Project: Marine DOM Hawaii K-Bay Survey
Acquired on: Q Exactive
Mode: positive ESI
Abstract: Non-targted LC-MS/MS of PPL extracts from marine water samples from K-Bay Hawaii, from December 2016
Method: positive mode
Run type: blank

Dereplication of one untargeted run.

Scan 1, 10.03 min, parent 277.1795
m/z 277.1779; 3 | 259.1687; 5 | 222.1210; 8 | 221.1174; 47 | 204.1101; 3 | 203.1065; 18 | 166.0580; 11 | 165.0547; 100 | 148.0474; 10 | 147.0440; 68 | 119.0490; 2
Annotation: Ion formula C17H25O3+; adduct and structure open.
Peaks:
- 147.0440 C9H7O2+
- 165.0547 C9H9O3+
- 203.1065 C13H15O2+
- 221.1174 C13H17O3+
- 259.1687 C17H23O2+
- 277.1779 precursor

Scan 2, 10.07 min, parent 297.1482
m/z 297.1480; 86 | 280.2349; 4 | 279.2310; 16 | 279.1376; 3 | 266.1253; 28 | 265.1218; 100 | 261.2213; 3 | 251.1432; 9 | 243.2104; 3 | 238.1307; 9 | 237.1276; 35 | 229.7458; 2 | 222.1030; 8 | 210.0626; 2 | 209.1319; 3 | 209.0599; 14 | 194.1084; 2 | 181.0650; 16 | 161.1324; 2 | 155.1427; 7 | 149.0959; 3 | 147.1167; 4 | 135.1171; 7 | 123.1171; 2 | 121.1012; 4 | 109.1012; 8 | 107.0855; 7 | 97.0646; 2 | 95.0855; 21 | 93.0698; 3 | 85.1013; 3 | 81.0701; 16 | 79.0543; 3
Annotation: Ion formula C19H21O3+; adduct and structure open.
Peaks:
- 81.0701 C6H9+
- 95.0855 C7H11+
- 107.0855 C8H11+
- 109.1012 C8H13+
- 121.1012 C9H13+
- 135.1171 C10H15+
- 181.0650 C13H9O+
- 209.0599 C14H9O2+
- 237.1276 C17H17O+
- 251.1432 C18H19O+
- 265.1218 C18H17O2+
- 297.1480 precursor

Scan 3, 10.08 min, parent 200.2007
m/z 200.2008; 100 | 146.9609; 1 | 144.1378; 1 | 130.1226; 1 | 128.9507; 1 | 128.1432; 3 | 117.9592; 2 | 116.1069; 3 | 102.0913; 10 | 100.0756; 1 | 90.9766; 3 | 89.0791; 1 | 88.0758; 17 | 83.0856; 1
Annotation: C12H26NO+; most likely C12H25NO as [M+H]+. No structure assigned.
Peaks:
- 83.0856 C6H11+
- 88.0758 C4H10NO+
- 100.0756 C5H10NO+
- 102.0913 C5H12NO+
- 116.1069 C6H14NO+
- 128.1432 C8H18N+
- 130.1226 C7H16NO+
- 144.1378 C8H18NO+
- 200.2008 precursor
Ranked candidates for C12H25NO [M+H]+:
- Dodecanamide, CCCCCCCCCCCC(N)=O 0.44
- N,N-Dimethyldecanamide, CCCCCCCCCC(=O)N(C)C 0.05
- other 0.51

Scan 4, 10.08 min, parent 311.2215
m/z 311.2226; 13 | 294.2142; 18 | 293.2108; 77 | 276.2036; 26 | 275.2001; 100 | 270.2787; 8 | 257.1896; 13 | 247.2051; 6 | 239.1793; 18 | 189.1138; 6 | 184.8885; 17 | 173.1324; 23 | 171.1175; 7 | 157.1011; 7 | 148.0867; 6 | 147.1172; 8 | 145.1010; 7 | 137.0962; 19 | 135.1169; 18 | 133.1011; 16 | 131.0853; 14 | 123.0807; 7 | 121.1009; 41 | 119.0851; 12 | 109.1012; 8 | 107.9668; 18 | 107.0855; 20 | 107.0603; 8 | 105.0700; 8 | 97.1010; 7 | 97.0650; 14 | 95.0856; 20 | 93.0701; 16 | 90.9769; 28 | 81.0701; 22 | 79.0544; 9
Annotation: Ion formula C18H31O4+; adduct and structure open.
Peaks:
- 79.0544 C6H7+
- 81.0701 C6H9+
- 93.0701 C7H9+
- 95.0856 C7H11+
- 97.0650 C6H9O+
- 97.1010 C7H13+
- 105.0700 C8H9+
- 107.0855 C8H11+
- 109.1012 C8H13+
- 119.0851 C9H11+
- 121.1009 C9H13+
- 123.0807 C8H11O+
- 131.0853 C10H11+
- 133.1011 C10H13+
- 135.1169 C10H15+
- 137.0962 C9H13O+
- 145.1010 C11H13+
- 147.1172 C11H15+
- 157.1011 C12H13+
- 171.1175 C13H15+
- 239.1793 C18H23+
- 247.2051 C17H27O+
- 257.1896 C18H25O+
- 275.2001 C18H27O2+
- 293.2108 C18H29O3+
- 311.2226 precursor

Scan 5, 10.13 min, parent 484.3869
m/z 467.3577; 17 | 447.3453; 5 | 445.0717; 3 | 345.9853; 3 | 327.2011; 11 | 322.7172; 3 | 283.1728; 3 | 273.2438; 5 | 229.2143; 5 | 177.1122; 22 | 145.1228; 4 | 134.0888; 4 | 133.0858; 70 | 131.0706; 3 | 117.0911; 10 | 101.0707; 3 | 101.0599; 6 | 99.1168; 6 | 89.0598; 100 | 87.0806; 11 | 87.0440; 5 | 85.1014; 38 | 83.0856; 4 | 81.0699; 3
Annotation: C24H54NO8+; most likely C24H50O8 as [M+NH4]+. No structure assigned.
Peaks:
- 83.0856 C6H11+
- 85.1014 C6H13+
- 87.0440 C4H7O2+
- 87.0806 C5H11O+
- 89.0598 C4H9O2+
- 99.1168 C7H15+
- 101.0599 C5H9O2+
- 117.0911 C6H13O2+
- 133.0858 C6H13O3+
- 145.1228 C8H17O2+
- 177.1122 C8H17O4+
- 327.2011 C14H31O8+
- 467.3577 C24H51O8+
Ranked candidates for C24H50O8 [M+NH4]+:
- CCCCCCCCCCOCCOCCOCCOCCOCCOCCOCCO 0.50
- other 0.50
